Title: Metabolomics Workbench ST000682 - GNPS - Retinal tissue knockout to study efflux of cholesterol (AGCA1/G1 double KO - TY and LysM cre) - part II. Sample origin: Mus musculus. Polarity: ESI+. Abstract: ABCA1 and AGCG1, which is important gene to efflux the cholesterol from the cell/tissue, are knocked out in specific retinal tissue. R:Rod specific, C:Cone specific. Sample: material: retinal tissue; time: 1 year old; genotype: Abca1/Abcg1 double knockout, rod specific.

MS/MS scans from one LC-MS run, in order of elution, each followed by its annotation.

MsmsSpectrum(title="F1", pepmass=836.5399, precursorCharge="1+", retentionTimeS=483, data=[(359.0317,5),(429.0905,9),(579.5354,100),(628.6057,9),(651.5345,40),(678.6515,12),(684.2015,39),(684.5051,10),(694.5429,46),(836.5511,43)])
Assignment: phosphatidylserine; PS 40:6; C46H78NO10P; [M+H]+.

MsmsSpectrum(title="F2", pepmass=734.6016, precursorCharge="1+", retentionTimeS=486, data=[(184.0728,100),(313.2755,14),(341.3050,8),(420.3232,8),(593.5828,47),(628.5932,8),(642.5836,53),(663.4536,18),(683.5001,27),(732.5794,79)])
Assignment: The ion is best explained as C41H85NO7P+.

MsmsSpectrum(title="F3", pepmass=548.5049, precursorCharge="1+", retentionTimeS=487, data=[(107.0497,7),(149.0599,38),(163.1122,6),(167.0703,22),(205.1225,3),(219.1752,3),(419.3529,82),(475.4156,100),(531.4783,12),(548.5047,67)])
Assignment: Composition C35H66NO3+; not identified further. Estimated probability 1.00.

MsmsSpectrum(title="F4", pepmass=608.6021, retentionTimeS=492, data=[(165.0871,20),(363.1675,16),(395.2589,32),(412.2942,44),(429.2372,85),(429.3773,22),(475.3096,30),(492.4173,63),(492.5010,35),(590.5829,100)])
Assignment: Not annotated.

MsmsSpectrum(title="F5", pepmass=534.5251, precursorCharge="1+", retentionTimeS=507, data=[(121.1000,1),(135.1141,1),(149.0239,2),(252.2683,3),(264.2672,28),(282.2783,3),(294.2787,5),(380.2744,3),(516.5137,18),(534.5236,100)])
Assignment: Composition C35H68NO2+; not identified further. Likely class: Sphingolipids. Estimated probability 1.00.

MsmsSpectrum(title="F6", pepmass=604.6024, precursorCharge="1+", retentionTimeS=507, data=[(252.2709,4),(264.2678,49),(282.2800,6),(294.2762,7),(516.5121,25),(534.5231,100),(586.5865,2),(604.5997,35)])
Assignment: Composition C40H78NO2+; not identified further. Likely class: Sphingolipids. Estimated probability 0.98.

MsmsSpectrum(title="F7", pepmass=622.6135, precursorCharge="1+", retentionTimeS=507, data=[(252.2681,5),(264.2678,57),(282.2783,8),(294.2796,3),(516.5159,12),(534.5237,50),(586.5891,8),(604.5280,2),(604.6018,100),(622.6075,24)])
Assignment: [M+H]+ of Cer 18:1;O2/22:0, C40H79NO3 (rule-based lipid annotation).

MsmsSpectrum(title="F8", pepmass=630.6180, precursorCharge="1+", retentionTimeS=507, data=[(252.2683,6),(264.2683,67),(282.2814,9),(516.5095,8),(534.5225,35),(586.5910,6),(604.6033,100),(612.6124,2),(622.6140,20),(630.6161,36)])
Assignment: Composition C42H80NO2+; not identified further. Likely class: Sphingolipids. Estimated probability 0.97.

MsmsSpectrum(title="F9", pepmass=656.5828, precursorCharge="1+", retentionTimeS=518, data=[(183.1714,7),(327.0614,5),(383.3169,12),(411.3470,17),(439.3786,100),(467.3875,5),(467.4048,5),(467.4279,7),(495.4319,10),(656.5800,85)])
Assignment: Lipid: TG 36:0 (C39H74O6, [M+NH4]+). Only the total of carbons and double bonds is known.

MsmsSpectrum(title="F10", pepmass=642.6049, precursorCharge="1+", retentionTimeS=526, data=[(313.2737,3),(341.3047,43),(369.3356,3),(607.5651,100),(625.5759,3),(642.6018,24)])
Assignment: Level 3: DG 18:0_18:0 | C39H76O5 | [M+NH4]+.

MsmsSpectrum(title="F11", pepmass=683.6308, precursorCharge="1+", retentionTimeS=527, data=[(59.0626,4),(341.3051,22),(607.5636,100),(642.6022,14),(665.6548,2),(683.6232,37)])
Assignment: Composition C41H83N2O5+; not identified further. This ion alone may not settle the call. Estimated probability 0.92.

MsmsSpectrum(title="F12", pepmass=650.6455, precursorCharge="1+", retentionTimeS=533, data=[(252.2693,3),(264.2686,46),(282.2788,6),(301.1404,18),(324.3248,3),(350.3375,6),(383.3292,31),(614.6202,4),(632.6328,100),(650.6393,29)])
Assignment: Lipid: Cer 18:1;O2/24:0 (C42H83NO3, [M+H]+). Double-bond positions are not determined.

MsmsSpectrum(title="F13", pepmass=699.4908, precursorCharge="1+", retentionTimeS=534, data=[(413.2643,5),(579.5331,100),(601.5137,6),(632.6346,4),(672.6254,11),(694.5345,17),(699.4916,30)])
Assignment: C37H73NaO8P+; most likely C37H73O8P as [M+Na]+. No structure assigned. Likely class: Glycerophospholipids. Estimated probability 0.93.

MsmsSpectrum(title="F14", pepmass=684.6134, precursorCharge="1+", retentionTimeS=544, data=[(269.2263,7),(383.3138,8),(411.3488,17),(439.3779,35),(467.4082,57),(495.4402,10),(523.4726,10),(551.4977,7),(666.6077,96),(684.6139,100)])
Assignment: triacylglycerol; TG 38:0; C41H78O6; [M+NH4]+. Sum composition; the individual chains are not resolved.

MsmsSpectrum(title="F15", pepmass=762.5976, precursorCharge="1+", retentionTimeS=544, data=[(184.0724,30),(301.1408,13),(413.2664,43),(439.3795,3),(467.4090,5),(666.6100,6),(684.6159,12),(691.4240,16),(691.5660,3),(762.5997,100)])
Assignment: Level 3: PC 34:0 | C42H84NO8P | [M+H]+.

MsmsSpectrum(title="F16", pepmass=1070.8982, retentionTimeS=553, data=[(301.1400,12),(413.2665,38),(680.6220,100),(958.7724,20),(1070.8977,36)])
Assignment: No annotation.

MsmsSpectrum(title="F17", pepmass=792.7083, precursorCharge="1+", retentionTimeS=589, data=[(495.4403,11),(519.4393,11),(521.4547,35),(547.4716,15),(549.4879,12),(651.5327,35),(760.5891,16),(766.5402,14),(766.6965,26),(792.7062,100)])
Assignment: Level 3: TG 46:2 | C49H90O6 | [M+NH4]+.

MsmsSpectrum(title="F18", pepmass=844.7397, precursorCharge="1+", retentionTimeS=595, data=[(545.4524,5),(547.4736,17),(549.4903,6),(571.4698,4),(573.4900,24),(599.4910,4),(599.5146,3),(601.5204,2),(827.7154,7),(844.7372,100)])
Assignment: triacylglycerol; TG 50:4; C53H94O6; [M+NH4]+. Sum composition; the individual chains are not resolved.

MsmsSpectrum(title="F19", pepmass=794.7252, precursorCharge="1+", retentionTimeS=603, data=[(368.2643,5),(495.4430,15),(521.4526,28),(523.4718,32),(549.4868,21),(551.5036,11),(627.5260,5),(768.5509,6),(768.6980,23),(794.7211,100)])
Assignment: [M+NH4]+ of TG 46:1, C49H92O6 (rule-based lipid annotation). Only the total of carbons and double bonds is known.

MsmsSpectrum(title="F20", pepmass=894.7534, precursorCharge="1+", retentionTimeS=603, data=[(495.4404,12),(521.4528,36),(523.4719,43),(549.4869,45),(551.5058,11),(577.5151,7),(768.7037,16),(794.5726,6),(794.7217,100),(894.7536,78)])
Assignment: Composition C57H100NO6+; not identified further. Likely class: Glycerolipids. Estimated probability 0.98.

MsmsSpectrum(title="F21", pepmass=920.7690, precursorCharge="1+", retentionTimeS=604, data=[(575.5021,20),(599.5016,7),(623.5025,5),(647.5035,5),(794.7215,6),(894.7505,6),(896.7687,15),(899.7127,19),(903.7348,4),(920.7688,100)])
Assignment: Composition C59H102NO6+; not identified further. Likely class: Glycerolipids. Estimated probability 1.00.

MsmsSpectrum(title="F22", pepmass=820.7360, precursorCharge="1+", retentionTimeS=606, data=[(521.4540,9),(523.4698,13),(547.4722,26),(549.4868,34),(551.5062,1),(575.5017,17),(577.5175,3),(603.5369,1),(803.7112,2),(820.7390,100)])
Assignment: triacylglycerol; TG 48:2; C51H94O6; [M+NH4]+. Only the total of carbons and double bonds is known.

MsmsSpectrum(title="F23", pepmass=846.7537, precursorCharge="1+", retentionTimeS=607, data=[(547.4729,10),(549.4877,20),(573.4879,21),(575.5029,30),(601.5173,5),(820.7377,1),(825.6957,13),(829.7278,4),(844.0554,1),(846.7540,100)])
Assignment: triacylglycerol; TG 50:3; C53H96O6; [M+NH4]+.

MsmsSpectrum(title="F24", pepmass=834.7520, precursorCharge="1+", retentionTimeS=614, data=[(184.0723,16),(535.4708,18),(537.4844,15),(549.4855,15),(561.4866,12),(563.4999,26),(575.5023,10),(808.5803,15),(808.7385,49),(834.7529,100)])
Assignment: Formula only (level 4): ion C52H100NO6+; adduct uncertain.

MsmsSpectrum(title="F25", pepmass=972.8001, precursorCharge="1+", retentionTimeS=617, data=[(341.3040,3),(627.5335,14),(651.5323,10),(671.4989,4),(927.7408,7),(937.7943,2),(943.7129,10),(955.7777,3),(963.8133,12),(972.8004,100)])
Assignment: Level 3: TG 60:10 | C63H102O6 | [M+NH4]+. Sum composition; the individual chains are not resolved.

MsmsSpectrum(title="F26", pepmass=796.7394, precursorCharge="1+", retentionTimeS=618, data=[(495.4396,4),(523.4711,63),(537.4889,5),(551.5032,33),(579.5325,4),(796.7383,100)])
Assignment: Lipid: TG 46:0 (C49H94O6, [M+NH4]+).

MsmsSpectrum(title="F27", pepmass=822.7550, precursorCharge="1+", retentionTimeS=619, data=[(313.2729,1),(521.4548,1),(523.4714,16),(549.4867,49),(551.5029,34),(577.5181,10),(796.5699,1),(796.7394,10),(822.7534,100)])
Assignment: Composition C51H100NO6+; not identified further. Estimated probability 1.00.

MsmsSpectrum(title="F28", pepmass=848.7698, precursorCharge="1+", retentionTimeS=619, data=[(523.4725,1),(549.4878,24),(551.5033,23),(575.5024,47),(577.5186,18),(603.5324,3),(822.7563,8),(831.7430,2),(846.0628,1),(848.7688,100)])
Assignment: [M+NH4]+ of TG 50:2, C53H98O6 (rule-based lipid annotation).

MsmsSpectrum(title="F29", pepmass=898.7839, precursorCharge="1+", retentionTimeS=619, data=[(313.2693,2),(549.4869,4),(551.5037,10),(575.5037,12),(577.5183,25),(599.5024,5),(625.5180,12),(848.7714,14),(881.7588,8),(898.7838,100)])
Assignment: Composition C57H104NO6+; not identified further. Likely class: Glycerolipids. Estimated probability 1.00.

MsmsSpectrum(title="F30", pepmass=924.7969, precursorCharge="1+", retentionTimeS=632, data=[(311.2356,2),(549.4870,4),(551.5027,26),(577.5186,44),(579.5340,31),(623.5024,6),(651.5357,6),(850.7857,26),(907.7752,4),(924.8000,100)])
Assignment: Composition C59H106NO6+; not identified further. Estimated probability 0.99.
